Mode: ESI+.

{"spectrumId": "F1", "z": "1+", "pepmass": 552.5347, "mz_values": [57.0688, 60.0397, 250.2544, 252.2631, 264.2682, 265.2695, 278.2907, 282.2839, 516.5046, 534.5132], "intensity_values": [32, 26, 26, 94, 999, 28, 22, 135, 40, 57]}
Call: [M+H]+ of Cer 18:1;O2/17:0, C35H69NO3; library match, given at the level the spectrum supports. Compound class: ceramide. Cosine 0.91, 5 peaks. Retention 363 s.
Annotated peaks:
- 264.2682 = C18H34N+

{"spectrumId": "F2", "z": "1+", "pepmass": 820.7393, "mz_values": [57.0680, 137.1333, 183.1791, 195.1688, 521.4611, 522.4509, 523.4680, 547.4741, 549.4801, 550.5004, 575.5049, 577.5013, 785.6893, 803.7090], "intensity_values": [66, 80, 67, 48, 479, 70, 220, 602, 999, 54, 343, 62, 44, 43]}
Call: Lipid: TG 48:2 (C51H94O6, [M+NH4]+). Retention 606 s.
Annotated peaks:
- 803.7090 = C51H95O6+ (NH3 lost)
- 575.5049 = C37H67O4+
- 547.4741 = C35H63O4+
- 523.4680 = C33H63O4+
- 522.4509 = C32H60NO4+

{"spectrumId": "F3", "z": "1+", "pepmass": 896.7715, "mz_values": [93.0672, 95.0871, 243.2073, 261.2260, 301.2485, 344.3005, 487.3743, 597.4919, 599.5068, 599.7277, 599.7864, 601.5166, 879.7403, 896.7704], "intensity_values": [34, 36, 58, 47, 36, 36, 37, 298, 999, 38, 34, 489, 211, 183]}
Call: Composition C57H102NO6+; not identified further. Class: Glycerolipids. Estimated probability 0.99. Retention 597 s.
Annotated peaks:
- 896.7704 = C57H102NO6+ (precursor)
- 879.7403 = C57H99O6+ (NH3 lost)
- 601.5166 = C39H69O4+

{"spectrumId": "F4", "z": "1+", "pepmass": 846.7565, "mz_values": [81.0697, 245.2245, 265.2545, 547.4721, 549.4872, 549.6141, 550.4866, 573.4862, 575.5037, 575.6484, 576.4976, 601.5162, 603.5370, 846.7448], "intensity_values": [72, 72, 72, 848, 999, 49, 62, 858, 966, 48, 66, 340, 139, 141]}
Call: Level 3: TG 50:3 | C53H96O6 | [M+NH4]+. Retention 608 s.
Annotated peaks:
- 846.7448 = C53H100NO6+ (precursor)
- 603.5370 = C39H71O4+
- 601.5162 = C39H69O4+
- 576.4976 = C36H66NO4+
- 575.6484 = C41H83+
- 575.5037 = C37H67O4+
- 573.4862 = C37H65O4+
- 549.4872 = C35H65O4+
- 547.4721 = C35H63O4+
- 245.2245 = C18H29+
- 81.0697 = C6H9+

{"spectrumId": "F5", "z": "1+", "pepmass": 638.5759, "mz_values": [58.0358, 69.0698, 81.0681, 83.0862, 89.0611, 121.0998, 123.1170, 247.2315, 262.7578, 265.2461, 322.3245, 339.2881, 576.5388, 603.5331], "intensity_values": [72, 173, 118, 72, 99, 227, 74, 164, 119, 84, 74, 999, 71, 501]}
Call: diacylglycerol; DG 18:1_18:1; C39H72O5; [M+NH4]+. Retention 424 s.
Annotated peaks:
- 603.5331 = C39H71O4+ (H2O + NH3 lost)
- 339.2881 = C21H39O3+
- 123.1170 = C9H15+
- 121.0998 = C9H13+
- 83.0862 = C6H11+
- 69.0698 = C5H9+

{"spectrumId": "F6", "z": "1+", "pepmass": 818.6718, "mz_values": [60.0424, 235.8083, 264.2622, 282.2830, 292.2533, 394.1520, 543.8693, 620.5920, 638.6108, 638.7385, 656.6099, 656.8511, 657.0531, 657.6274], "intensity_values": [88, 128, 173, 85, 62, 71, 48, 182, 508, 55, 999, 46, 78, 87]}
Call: C46H92NO10+; most likely C46H91NO10 as [M+H]+. No structure assigned. Class: Sphingolipids. Estimated probability 0.99. Retention 400 s.
Annotated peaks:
- 656.6099 = C44H80O3+•
- 638.6108 = C40H80NO4+
- 620.5920 = C40H78NO3+

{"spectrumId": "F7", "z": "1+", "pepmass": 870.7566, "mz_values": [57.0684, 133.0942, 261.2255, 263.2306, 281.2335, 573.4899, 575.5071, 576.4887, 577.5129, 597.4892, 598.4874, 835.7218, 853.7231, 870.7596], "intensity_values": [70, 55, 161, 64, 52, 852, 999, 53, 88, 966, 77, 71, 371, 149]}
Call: Composition C55H100NO6+; not identified further. Class: Glycerolipids. Estimated probability 0.98. Retention 594 s.
Annotated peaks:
- 870.7596 = C55H100NO6+ (precursor)
- 853.7231 = C55H97O6+ (NH3 lost)
- 597.4892 = C39H65O4+
- 573.4899 = C37H65O4+

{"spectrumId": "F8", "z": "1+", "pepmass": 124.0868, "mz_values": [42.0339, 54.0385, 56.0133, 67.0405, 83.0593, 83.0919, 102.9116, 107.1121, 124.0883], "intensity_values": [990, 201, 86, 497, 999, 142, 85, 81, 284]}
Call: Composition C6H10N3+; not identified further. Class: Organonitrogen compounds. Estimated probability 0.99. Retention 366 s.
Annotated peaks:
- 83.0593 = C4H7N2+ (C2H3N lost)
- 42.0339 = C2H4N+ (C4H6N2 lost)

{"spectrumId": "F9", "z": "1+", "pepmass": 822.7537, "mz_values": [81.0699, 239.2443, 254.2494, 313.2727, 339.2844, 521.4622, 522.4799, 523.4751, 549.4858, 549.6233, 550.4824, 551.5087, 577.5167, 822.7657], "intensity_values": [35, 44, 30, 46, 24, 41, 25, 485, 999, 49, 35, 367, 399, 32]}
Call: triacylglycerol; TG 48:1; C51H96O6; [M+NH4]+. Retention 630 s.
Annotated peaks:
- 577.5167 = C37H69O4+
- 549.4858 = C35H65O4+
- 313.2727 = C19H37O3+

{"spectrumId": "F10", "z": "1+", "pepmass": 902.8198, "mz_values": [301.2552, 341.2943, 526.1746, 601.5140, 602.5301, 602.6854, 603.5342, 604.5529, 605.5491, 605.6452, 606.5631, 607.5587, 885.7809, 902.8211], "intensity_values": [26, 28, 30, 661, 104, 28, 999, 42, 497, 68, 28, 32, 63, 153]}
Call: triacylglycerol; TG 54:3; C57H104O6; [M+NH4]+. Retention 664 s.
Annotated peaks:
- 902.8211 = C57H108NO6+ (precursor)
- 605.5491 = C39H73O4+
- 604.5529 = C35H74NO6+
- 603.5342 = C39H71O4+
- 602.5301 = C35H72NO6+
- 601.5140 = C39H69O4+

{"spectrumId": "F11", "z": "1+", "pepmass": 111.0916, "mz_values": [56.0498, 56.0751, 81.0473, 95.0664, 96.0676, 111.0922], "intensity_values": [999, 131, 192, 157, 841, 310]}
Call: Composition C6H11N2+; not identified further. Class: Azoles. Estimated probability 1.00. Retention 582 s.
Annotated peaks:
- 111.0922 = C6H11N2+ (precursor)
- 56.0498 = C3H6N+ (C3H5N lost)

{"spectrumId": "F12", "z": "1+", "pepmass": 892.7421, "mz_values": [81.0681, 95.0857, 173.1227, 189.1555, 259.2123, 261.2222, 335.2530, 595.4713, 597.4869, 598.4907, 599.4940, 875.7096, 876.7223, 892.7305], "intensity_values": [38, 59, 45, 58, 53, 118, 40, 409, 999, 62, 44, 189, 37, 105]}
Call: Level 3: TG 54:8 | C57H94O6 | [M+NH4]+. Retention 545 s.
Annotated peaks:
- 892.7305 = C57H98NO6+ (precursor)
- 875.7096 = C57H95O6+ (NH3 lost)
- 597.4869 = C39H65O4+
- 595.4713 = C39H63O4+
- 261.2222 = C18H29O+
- 95.0857 = C7H11+

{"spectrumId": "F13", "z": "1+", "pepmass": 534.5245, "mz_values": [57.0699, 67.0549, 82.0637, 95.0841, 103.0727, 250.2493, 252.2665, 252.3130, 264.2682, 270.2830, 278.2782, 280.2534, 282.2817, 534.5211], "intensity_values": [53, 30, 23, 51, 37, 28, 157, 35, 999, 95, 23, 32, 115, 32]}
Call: Cer 18:1;O2/17:0, C35H69NO3, [M+H-H2O]+; ceramide by its class-specific fragments. Retention 364 s.
Annotated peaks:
- 534.5211 = C35H68NO2+ (precursor)
- 264.2682 = C18H34N+
- 252.2665 = C17H34N+
- 57.0699 = C4H9+

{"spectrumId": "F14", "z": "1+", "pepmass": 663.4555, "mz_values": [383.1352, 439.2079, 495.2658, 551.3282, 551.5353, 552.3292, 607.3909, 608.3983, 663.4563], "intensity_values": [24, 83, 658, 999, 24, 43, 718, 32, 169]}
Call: Tris(2,4-di-tert-butylphenyl)phosphate, C42H63O4P, [M+H]+, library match (level 2). SMILES CC(C)(C)c1ccc(OP(=O)(Oc2ccc(C(C)(C)C)cc2C(C)(C)C)Oc2ccc(C(C)(C)C)cc2C(C)(C)C)c(C(C)(C)C)c1. (Organic phosphoric acids and derivatives). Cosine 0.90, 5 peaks. Retention 359 s.
Annotated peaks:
- 663.4563 = C42H64O4P+ (precursor)
- 607.3909 = C38H56O4P+ (C4H8 lost)
- 551.3282 = C34H48O4P+
- 495.2658 = C30H40O4P+

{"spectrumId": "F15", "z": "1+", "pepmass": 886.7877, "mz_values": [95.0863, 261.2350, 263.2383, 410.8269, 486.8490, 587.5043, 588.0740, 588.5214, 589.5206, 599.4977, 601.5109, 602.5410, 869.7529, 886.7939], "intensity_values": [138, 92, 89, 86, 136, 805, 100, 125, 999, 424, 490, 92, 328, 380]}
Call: triacylglycerol; TG 53:4; C56H100O6; [M+NH4]+. Retention 625 s.
Annotated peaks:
- 886.7939 = C56H104NO6+ (precursor)
- 869.7529 = C56H101O6+ (NH3 lost)
- 589.5206 = C38H69O4+
- 588.5214 = C34H70NO6+
- 587.5043 = C38H67O4+
- 95.0863 = C7H11+

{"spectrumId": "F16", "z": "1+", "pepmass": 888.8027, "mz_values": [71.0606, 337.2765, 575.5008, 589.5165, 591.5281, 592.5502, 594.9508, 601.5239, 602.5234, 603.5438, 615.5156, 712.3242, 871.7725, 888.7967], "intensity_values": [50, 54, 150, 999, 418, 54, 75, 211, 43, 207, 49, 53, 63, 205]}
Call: Composition C56H106NO6+; not identified further. Class: Glycerolipids. Estimated probability 1.00. Retention 646 s.
Annotated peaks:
- 888.7967 = C56H106NO6+ (precursor)
- 871.7725 = C56H103O6+ (NH3 lost)
- 589.5165 = C38H69O4+
- 575.5008 = C37H67O4+

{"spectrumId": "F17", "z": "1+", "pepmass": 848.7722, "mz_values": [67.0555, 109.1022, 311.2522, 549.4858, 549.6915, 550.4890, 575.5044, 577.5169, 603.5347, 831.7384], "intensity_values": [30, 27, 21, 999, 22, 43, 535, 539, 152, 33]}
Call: Level 3: TG 50:2 | C53H98O6 | [M+NH4]+. Only the total of carbons and double bonds is known. Retention 630 s.
Annotated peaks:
- 603.5347 = C39H71O4+
- 577.5169 = C37H69O4+
- 575.5044 = C37H67O4+
- 549.4858 = C35H65O4+

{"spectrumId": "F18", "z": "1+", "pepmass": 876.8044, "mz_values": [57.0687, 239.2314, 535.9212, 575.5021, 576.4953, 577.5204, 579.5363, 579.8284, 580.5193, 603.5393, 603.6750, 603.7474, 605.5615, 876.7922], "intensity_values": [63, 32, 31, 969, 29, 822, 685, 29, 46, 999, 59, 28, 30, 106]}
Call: Composition C55H106NO6+; not identified further. Class: Glycerolipids. Estimated probability 1.00. Retention 663 s.
Annotated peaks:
- 876.7922 = C55H106NO6+ (precursor)
- 603.6750 = C43H87+
- 579.5363 = C37H71O4+
- 577.5204 = C37H69O4+
- 575.5021 = C37H67O4+
- 57.0687 = C4H9+

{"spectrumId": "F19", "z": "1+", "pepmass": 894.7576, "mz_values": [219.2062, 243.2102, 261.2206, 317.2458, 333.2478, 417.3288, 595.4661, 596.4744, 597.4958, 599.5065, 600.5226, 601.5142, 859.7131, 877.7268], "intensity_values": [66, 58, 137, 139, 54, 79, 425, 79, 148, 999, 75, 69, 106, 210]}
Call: Composition C57H100NO6+; not identified further. Class: Glycerolipids. Estimated probability 0.99. Retention 575 s.
Annotated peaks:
- 877.7268 = C57H97O6+ (NH3 lost)
- 859.7131 = C57H95O5+ (H2O + NH3 lost)
- 601.5142 = C39H69O4+
- 600.5226 = C35H70NO6+
- 317.2458 = C21H33O2+
- 261.2206 = C18H29O+
- 243.2102 = C18H27+

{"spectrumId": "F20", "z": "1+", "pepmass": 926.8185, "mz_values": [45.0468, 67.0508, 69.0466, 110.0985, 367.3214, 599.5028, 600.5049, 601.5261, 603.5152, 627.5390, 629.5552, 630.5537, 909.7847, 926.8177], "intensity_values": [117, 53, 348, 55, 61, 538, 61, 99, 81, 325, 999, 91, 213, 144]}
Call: Composition C59H108NO6+; not identified further. Class: Glycerolipids. Estimated probability 1.00. Retention 637 s.
Annotated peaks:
- 926.8177 = C59H108NO6+ (precursor)
- 909.7847 = C59H105O6+ (NH3 lost)
- 599.5028 = C39H67O4+
- 367.3214 = C23H43O3+

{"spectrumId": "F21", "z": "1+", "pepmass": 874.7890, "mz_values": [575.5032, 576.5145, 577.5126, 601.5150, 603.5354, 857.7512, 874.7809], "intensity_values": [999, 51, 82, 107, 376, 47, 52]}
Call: triacylglycerol; TG 52:3; C55H100O6; [M+NH4]+. Retention 632 s.
Annotated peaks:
- 874.7809 = C55H104NO6+ (precursor)
- 603.5354 = C39H71O4+
- 601.5150 = C39H69O4+
- 575.5032 = C37H67O4+

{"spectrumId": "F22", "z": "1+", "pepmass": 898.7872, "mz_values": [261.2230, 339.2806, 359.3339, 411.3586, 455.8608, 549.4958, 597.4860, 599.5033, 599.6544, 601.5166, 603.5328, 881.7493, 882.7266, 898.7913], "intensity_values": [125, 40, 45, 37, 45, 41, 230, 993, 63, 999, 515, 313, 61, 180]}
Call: Composition C57H104NO6+; not identified further. Class: Glycerolipids. Estimated probability 0.99. Retention 621 s.
Annotated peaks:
- 898.7913 = C57H104NO6+ (precursor)
- 603.5328 = C39H71O4+
- 601.5166 = C39H69O4+
- 599.5033 = C39H67O4+
- 597.4860 = C39H65O4+

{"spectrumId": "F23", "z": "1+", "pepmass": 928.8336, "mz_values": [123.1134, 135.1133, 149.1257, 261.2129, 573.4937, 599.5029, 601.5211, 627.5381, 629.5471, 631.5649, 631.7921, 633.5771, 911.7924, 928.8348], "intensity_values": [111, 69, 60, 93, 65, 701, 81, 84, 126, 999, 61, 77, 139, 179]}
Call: triacylglycerol; TG 56:4; C59H106O6; [M+NH4]+. Retention 667 s.
Annotated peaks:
- 928.8348 = C59H110NO6+ (precursor)
- 633.5771 = C41H77O4+
- 631.5649 = C41H75O4+
- 629.5471 = C41H73O4+
- 601.5211 = C39H69O4+
- 599.5029 = C39H67O4+

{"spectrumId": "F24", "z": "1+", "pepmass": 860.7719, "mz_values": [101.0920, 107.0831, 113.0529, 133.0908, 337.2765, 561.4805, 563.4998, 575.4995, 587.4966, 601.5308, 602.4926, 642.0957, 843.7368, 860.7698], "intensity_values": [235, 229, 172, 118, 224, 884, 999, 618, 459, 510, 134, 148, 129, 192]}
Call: Formula only (level 4): ion C54H102NO6+; adduct uncertain. Retention 624 s.
Annotated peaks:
- 860.7698 = C54H102NO6+ (precursor)
- 843.7368 = C54H99O6+ (NH3 lost)
- 602.4926 = C38H66O5+•
- 575.4995 = C37H67O4+
- 563.4998 = C36H67O4+
- 337.2765 = C24H35N+•

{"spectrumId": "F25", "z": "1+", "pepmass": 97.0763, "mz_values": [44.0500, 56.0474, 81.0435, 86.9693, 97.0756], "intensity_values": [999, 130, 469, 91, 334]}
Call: C5H9N2+; most likely C5H8N2 as [M+H]+. No structure assigned. Estimated probability 0.98. Retention 410 s.
Chance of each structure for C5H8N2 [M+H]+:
- 37% 3,5-Dimethylpyrazole, Cc1cc(C)[nH]n1
- 17% 1,2-Dimethylimidazole, Cc1nccn1C
- 13% 1,5-Dimethyl-1H-imidazole, Cc1cncn1C
- 33% other
Annotated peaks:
- 97.0756 = C5H9N2+ (precursor)
- 81.0435 = C4H5N2+ (CH4 lost)
- 44.0500 = C2H6N+ (C3H3N lost)

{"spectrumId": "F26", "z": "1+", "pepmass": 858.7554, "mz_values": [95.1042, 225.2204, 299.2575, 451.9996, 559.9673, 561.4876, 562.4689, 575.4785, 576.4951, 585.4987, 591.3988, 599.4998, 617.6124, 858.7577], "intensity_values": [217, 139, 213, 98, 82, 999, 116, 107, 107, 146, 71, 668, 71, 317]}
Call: [M+NH4]+ of TG 51:4, C54H96O6 (rule-based lipid annotation). Retention 600 s.
Annotated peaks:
- 858.7577 = C54H100NO6+ (precursor)
- 599.4998 = C39H67O4+
- 576.4951 = C36H66NO4+
- 561.4876 = C36H65O4+
- 299.2575 = C18H35O3+
- 225.2204 = C15H29O+

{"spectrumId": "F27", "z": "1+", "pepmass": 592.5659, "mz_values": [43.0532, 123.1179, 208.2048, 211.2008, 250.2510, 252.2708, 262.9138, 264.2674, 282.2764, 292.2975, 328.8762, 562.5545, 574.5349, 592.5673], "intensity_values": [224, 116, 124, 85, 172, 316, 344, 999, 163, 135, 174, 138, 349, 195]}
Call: Lipid: Cer 18:1;O2/20:1 (C38H73NO3, [M+H]+). Retention 407 s.
Annotated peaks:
- 592.5673 = C38H74NO3+ (precursor)
- 562.5545 = C37H72NO2+ (CH2O lost)
- 292.2975 = C20H38N+
- 264.2674 = C18H34N+
- 250.2510 = C17H32N+
- 208.2048 = C14H26N+
- 43.0532 = C3H7+

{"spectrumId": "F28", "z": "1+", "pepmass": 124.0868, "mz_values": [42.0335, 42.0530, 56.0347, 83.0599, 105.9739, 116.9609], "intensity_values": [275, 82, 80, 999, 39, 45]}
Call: Composition C6H10N3+; not identified further. Class: Organonitrogen compounds. Estimated probability 1.00. Retention 531 s.
Annotated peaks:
- 83.0599 = C4H7N2+ (C2H3N lost)
- 42.0335 = C2H4N+ (C4H6N2 lost)

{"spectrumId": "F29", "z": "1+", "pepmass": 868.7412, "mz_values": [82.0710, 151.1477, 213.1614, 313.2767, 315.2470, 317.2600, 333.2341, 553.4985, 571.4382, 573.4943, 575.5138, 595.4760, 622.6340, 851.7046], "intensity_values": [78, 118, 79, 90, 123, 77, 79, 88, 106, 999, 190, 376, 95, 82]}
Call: Composition C55H98NO6+; not identified further. Class: Glycerolipids. Estimated probability 0.99. Retention 576 s.
Annotated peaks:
- 595.4760 = C35H65NO6+•
- 575.5138 = C41H67O+
- 571.4382 = C36H59O5+
- 553.4985 = C38H65O2+
- 151.1477 = C11H19+

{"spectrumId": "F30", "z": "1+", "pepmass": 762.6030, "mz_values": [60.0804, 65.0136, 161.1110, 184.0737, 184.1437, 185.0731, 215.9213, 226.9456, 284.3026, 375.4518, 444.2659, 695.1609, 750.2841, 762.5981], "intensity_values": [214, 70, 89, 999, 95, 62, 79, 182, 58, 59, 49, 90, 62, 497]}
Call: phosphatidylcholine; PC 34:0; C42H84NO8P; [M+H]+. Retention 377 s.
Annotated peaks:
- 762.5981 = C42H85NO8P+ (precursor)
- 184.0737 = C5H15NO4P+
- 60.0804 = C3H10N+

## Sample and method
Organism or sample type: Canis lupus familiaris
Material: colon contents (pooled)
Method: LC-QTOF CSH column, positive mode, MS/MS
Title: Metabolomics Workbench ST000328 - GNPS - Primary metabolites at different points along dog gastrointestinal tract (CSH chromatography)
